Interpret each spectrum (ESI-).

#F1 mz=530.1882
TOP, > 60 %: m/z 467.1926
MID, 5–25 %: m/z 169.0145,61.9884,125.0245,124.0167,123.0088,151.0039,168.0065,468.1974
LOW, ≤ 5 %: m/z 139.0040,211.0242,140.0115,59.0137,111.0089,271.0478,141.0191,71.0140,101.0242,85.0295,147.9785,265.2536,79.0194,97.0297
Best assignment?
Unknown. CE 27.5.

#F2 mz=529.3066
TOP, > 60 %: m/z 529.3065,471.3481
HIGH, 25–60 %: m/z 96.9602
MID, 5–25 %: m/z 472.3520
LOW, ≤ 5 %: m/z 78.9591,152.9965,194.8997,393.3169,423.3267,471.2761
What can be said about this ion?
No confident match or formula. CE 27.5.

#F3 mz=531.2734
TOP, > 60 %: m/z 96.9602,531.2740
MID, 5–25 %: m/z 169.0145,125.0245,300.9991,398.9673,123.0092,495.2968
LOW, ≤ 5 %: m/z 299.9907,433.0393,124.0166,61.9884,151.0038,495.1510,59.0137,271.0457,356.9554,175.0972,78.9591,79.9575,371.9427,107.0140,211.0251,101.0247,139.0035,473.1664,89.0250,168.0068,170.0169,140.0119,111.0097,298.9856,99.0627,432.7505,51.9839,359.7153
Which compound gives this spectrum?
Not annotated. CE 27.5.

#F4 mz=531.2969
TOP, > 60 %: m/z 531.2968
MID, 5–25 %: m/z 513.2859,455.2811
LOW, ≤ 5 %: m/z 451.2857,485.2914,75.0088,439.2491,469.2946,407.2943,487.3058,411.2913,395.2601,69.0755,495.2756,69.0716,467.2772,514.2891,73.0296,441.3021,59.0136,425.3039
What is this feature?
Composition C30H43O8-; not identified further. (p = 1.00). CE 27.5.
Assigned peaks: 531.2968 C30H43O8- precursor | 513.2859 C30H41O7- (H2O lost) | 495.2756 C30H39O6- (2 H2O lost) | 487.3058 C29H43O6- (CO2 lost) | 485.2914 C29H41O6- (CH2O2 lost) | 455.2811 C28H39O5- (C2H4O3 lost) | 451.2857 C29H39O4- (CH4O4 lost) | 441.3021 C28H41O4- (C2H2O4 lost) | 439.2491 C27H35O5- (C3H8O3 lost) | 411.2913 C27H39O3- | 395.2601 C26H35O3- | 75.0088 C2H3O3- | 73.0296 C3H5O2- | 69.0716 C5H9- | 59.0136 C2H3O2-

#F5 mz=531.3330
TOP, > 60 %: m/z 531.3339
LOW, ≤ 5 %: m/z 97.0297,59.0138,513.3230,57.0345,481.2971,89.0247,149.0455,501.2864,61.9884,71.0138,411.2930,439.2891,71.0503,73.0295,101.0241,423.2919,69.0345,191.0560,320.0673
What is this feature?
Composition C31H47O7-; not identified further. (p = 0.99). CE 27.5.
Assigned peaks: 531.3339 C31H47O7- precursor | 513.3230 C31H45O6- (H2O lost) | 501.2864 C29H41O7- (C2H6 lost) | 481.2971 C30H41O5- (CH6O2 lost) | 423.2919 C28H39O3- | 191.0560 C7H11O6- | 149.0455 C5H9O5- | 101.0241 C4H5O3- | 97.0297 C5H5O2- | 89.0247 C3H5O3- | 73.0295 C3H5O2- | 71.0503 C4H7O- | 71.0138 C3H3O2- | 69.0345 C4H5O- | 59.0138 C2H3O2- | 57.0345 C3H5O-

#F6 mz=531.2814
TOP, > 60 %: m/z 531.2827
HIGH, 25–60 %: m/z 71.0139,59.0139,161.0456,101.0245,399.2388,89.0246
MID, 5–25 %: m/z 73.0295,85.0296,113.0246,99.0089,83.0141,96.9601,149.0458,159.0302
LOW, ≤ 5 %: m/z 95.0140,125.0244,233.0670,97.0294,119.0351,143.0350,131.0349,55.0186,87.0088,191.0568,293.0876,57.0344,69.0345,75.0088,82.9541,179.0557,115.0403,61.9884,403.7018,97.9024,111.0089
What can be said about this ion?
C26H43O11-; most likely C26H44O11 as [M-H]-. No structure assigned. Class: Prenol lipids. (p = 0.98). CE 27.5.
Assigned peaks: 531.2827 C26H43O11- precursor | 399.2388 C21H35O7- | 293.0876 C11H17O9- | 233.0670 C9H13O7- | 191.0568 C7H11O6- | 161.0456 C6H9O5- | 159.0302 C6H7O5- | 149.0458 C5H9O5- | 143.0350 C6H7O4- | 131.0349 C5H7O4- | 125.0244 C6H5O3- | 119.0351 C4H7O4- | 113.0246 C5H5O3- | 101.0245 C4H5O3- | 99.0089 C4H3O3- | 97.0294 C5H5O2- | 95.0140 C5H3O2- | 89.0246 C3H5O3- | 87.0088 C3H3O3- | 85.0296 C4H5O2- | 83.0141 C4H3O2- | 73.0295 C3H5O2- | 71.0139 C3H3O2- | 59.0139 C2H3O2- | 57.0344 C3H5O- | 55.0186 C3H3O-

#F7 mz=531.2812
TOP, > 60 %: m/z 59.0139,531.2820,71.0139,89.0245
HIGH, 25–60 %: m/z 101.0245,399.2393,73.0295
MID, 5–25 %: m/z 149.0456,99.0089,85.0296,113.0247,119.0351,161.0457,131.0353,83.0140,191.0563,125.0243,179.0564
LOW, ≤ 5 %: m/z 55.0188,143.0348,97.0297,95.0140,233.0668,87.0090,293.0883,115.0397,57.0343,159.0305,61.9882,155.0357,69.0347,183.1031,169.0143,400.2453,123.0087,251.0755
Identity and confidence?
Composition C26H43O11-; not identified further. Class: Prenol lipids. (p = 0.99). CE 27.5.
Assigned peaks: 531.2820 C26H43O11- precursor | 399.2393 C21H35O7- | 191.0563 C7H11O6- | 179.0564 C6H11O6- | 161.0457 C6H9O5- | 149.0456 C5H9O5- | 131.0353 C5H7O4- | 125.0243 C6H5O3- | 119.0351 C4H7O4- | 113.0247 C5H5O3- | 101.0245 C4H5O3- | 99.0089 C4H3O3- | 89.0245 C3H5O3- | 85.0296 C4H5O2- | 83.0140 C4H3O2- | 73.0295 C3H5O2- | 71.0139 C3H3O2- | 59.0139 C2H3O2-

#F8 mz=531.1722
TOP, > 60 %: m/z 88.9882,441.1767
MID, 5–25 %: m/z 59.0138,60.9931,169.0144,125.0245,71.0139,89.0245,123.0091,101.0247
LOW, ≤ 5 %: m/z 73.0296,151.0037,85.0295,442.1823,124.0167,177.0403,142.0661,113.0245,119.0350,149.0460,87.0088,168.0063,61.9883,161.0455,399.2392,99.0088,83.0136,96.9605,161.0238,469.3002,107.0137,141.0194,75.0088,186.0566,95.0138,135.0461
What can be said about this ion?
Composition C23H31O14-; not identified further. (p = 0.95). CE 27.5.
Assigned peaks: 441.1767 C21H29O10- (C2H2O4 lost) | 169.0144 C7H5O5- | 125.0245 C6H5O3- | 101.0247 C4H5O3- | 89.0245 C3H5O3- | 88.9882 C2HO4- | 85.0295 C4H5O2- | 73.0296 C3H5O2- | 71.0139 C3H3O2- | 60.9931 CHO3- | 59.0138 C2H3O2-

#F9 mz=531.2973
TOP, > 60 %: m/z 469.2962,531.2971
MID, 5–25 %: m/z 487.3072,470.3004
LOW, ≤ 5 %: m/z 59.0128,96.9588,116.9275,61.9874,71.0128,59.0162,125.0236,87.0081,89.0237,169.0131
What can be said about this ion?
Composition C30H43O8-; not identified further. (p = 1.00). CE 27.5.
Assigned peaks: 531.2971 C30H43O8- precursor | 487.3072 C29H43O6- (CO2 lost) | 469.2962 C29H41O5- (CH2O3 lost)

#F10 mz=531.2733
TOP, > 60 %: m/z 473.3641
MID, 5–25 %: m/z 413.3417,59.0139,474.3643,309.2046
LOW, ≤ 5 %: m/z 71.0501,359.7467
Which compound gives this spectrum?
Unknown. CE 27.5.

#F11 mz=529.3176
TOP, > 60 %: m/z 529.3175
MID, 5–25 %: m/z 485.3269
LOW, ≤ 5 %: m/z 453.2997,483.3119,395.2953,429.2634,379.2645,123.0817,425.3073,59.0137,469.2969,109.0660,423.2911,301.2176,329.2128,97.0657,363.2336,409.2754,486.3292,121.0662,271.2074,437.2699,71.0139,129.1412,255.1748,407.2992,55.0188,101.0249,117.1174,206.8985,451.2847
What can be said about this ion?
Composition C31H45O7-; not identified further. (p = 1.00). CE 27.5.
Assigned peaks: 529.3175 C31H45O7- precursor | 485.3269 C30H45O5- (CO2 lost) | 483.3119 C30H43O5- (CH2O2 lost) | 469.2969 C29H41O5- (C2H4O2 lost) | 451.2847 C29H39O4- (C2H6O3 lost) | 437.2699 C28H37O4- (C3H8O3 lost) | 425.3073 C28H41O3- | 423.2911 C28H39O3- | 409.2754 C27H37O3- | 395.2953 C27H39O2- | 379.2645 C26H35O2- | 363.2336 C25H31O2- | 329.2128 C21H29O3- | 301.2176 C20H29O2- | 271.2074 C19H27O- | 255.1748 C18H23O- | 123.0817 C8H11O- | 121.0662 C8H9O- | 109.0660 C7H9O- | 101.0249 C4H5O3- | 97.0657 C6H9O- | 71.0139 C3H3O2- | 59.0137 C2H3O2- | 55.0188 C3H3O-

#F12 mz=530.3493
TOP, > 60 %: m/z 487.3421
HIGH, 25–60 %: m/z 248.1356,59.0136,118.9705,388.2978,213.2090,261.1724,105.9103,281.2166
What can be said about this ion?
No confident match or formula. CE 27.5.

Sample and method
Organism listed for the study: Stachyurus yunnanensis
Acquired on: Q Exactive
Project: Reference metabolome of Stachyurus yunnanensis, several tissues, redundant spectra removed
